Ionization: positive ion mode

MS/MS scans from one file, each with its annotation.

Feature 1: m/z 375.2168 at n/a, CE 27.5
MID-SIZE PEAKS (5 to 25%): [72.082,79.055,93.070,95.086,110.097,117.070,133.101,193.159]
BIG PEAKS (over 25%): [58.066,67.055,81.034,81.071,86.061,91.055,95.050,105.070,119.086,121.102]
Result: The ion is C22H31O5+. Likely class: Prenol lipids.
Peak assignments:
- 67.055 = C5H7+
- 79.055 = C6H7+
- 81.034 = C5H5O+
- 81.071 = C6H9+
- 91.055 = C7H7+
- 93.070 = C7H9+
- 95.050 = C6H7O+
- 95.086 = C7H11+
- 105.070 = C8H9+
- 117.070 = C9H9+
- 119.086 = C9H11+
- 121.102 = C9H13+
- 133.101 = C10H13+
- 193.159 = C13H21O+

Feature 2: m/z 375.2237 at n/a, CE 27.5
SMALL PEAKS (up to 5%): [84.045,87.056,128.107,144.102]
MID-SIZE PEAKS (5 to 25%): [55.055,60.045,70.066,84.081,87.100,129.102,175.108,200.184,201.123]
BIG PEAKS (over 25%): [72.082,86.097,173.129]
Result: C16H31N4O6+; most likely C16H30N4O6 as [M+H]+. No structure assigned. Likely class: Polypeptides.
Peak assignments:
- 55.055 = C4H7+
- 60.045 = C2H6NO+
- 70.066 = C4H8N+
- 72.082 = C4H10N+
- 84.045 = C4H6NO+
- 84.081 = C5H10N+
- 86.097 = C5H12N+
- 87.056 = C3H7N2O+
- 128.107 = C7H14NO+
- 129.102 = C6H13N2O+
- 144.102 = C7H14NO2+
- 173.129 = C8H17N2O2+
- 175.108 = C7H15N2O3+
- 201.123 = C9H17N2O3+

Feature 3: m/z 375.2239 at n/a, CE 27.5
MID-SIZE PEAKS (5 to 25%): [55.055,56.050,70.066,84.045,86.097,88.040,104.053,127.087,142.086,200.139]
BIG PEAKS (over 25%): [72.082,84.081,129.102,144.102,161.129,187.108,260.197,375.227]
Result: C16H31N4O6+; most likely C16H30N4O6 as [M+H]+. No structure assigned. Likely class: Polypeptides.
Peak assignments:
- 55.055 = C4H7+
- 56.050 = C3H6N+
- 70.066 = C4H8N+
- 72.082 = C4H10N+
- 84.045 = C4H6NO+
- 84.081 = C5H10N+
- 86.097 = C5H12N+
- 88.040 = C3H6NO2+
- 127.087 = C6H11N2O+
- 129.102 = C6H13N2O+
- 142.086 = C7H12NO2+
- 144.102 = C7H14NO2+
- 161.129 = C7H17N2O2+
- 187.108 = C8H15N2O3+
- 200.139 = C9H18N3O2+
- 260.197 = C12H26N3O3+
- 375.227 = precursor

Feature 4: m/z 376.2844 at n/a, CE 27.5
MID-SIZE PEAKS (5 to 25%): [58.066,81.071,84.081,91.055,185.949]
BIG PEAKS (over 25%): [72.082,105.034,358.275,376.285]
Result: The ion is C23H38NO3+.
Peak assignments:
- 58.066 = C3H8N+
- 72.082 = C4H10N+
- 81.071 = C6H9+
- 84.081 = C5H10N+
- 91.055 = C7H7+
- 105.034 = C7H5O+
- 358.275 = C23H36NO2+ (loss of H2O)
- 376.285 = precursor

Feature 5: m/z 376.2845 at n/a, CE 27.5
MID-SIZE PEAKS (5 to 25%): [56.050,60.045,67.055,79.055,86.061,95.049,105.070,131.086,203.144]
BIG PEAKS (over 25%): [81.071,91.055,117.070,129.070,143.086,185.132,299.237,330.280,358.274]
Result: The ion is C23H38NO3+.
Peak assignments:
- 56.050 = C3H6N+
- 60.045 = C2H6NO+
- 67.055 = C5H7+
- 79.055 = C6H7+
- 81.071 = C6H9+
- 86.061 = C4H8NO+
- 91.055 = C7H7+
- 95.049 = C6H7O+
- 105.070 = C8H9+
- 117.070 = C9H9+
- 129.070 = C10H9+
- 131.086 = C10H11+
- 143.086 = C11H11+
- 185.132 = C14H17+
- 203.144 = C14H19O+
- 299.237 = C21H31O+ (loss of C2H7NO2)
- 330.280 = C22H36NO+ (loss of CH2O2)
- 358.274 = C23H36NO2+ (loss of H2O)

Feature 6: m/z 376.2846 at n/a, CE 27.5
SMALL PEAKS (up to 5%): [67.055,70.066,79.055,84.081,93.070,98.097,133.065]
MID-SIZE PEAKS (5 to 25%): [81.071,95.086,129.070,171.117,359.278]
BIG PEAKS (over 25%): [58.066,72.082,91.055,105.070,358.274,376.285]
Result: The ion is C23H38NO3+.
Peak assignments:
- 58.066 = C3H8N+
- 67.055 = C5H7+
- 70.066 = C4H8N+
- 72.082 = C4H10N+
- 79.055 = C6H7+
- 81.071 = C6H9+
- 84.081 = C5H10N+
- 91.055 = C7H7+
- 93.070 = C7H9+
- 95.086 = C7H11+
- 98.097 = C6H12N+
- 105.070 = C8H9+
- 129.070 = C10H9+
- 133.065 = C9H9O+
- 171.117 = C13H15+
- 358.274 = C23H36NO2+ (loss of H2O)
- 376.285 = precursor

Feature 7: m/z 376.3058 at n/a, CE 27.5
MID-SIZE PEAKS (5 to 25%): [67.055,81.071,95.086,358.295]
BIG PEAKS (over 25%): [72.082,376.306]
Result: C20H42NO5+; most likely C20H41NO5 as [M+H]+. No structure assigned.
Peak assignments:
- 67.055 = C5H7+
- 72.082 = C4H10N+
- 81.071 = C6H9+
- 95.086 = C7H11+
- 358.295 = C20H40NO4+ (loss of H2O)
- 376.306 = precursor

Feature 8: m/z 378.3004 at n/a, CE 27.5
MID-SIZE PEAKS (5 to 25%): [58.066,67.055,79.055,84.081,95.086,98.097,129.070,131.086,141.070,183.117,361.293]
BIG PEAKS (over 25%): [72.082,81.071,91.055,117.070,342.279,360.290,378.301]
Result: The ion is C23H40NO3+.
Peak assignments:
- 58.066 = C3H8N+
- 67.055 = C5H7+
- 72.082 = C4H10N+
- 79.055 = C6H7+
- 81.071 = C6H9+
- 84.081 = C5H10N+
- 91.055 = C7H7+
- 95.086 = C7H11+
- 98.097 = C6H12N+
- 117.070 = C9H9+
- 129.070 = C10H9+
- 131.086 = C10H11+
- 141.070 = C11H9+
- 183.117 = C14H15+
- 342.279 = C23H36NO+ (loss of 2 H2O)
- 360.290 = C23H38NO2+ (loss of H2O)
- 378.301 = precursor

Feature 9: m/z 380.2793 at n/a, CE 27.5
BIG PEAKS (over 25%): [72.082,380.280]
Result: The ion is C22H38NO4+.
Peak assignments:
- 72.082 = C4H10N+
- 380.280 = precursor

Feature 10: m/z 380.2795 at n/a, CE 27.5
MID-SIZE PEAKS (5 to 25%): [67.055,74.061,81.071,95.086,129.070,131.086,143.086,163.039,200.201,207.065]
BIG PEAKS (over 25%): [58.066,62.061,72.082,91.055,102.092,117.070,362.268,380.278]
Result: The ion is C22H38NO4+.
Peak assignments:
- 58.066 = C3H8N+
- 62.061 = C2H8NO+
- 67.055 = C5H7+
- 72.082 = C4H10N+
- 74.061 = C3H8NO+
- 81.071 = C6H9+
- 91.055 = C7H7+
- 95.086 = C7H11+
- 102.092 = C5H12NO+
- 117.070 = C9H9+
- 129.070 = C10H9+
- 131.086 = C10H11+
- 143.086 = C11H11+
- 163.039 = C9H7O3+
- 200.201 = C12H26NO+
- 207.065 = C11H11O4+
- 380.278 = precursor

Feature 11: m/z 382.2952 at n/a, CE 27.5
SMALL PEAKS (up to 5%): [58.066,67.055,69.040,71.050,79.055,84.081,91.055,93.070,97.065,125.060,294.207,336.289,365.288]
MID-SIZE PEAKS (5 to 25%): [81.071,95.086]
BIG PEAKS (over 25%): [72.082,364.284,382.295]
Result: The ion is C22H40NO4+.
Peak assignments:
- 58.066 = C3H8N+
- 67.055 = C5H7+
- 71.050 = C4H7O+
- 72.082 = C4H10N+
- 79.055 = C6H7+
- 81.071 = C6H9+
- 84.081 = C5H10N+
- 91.055 = C7H7+
- 93.070 = C7H9+
- 95.086 = C7H11+
- 97.065 = C6H9O+
- 125.060 = C7H9O2+
- 294.207 = C17H28NO3+ (loss of C5H12O)
- 364.284 = C22H38NO3+ (loss of H2O)
- 382.295 = precursor

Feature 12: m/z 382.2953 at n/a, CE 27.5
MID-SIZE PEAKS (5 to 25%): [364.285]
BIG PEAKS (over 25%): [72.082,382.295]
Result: The ion is C22H40NO4+.
Peak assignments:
- 72.082 = C4H10N+
- 364.285 = C22H38NO3+ (loss of H2O)
- 382.295 = precursor
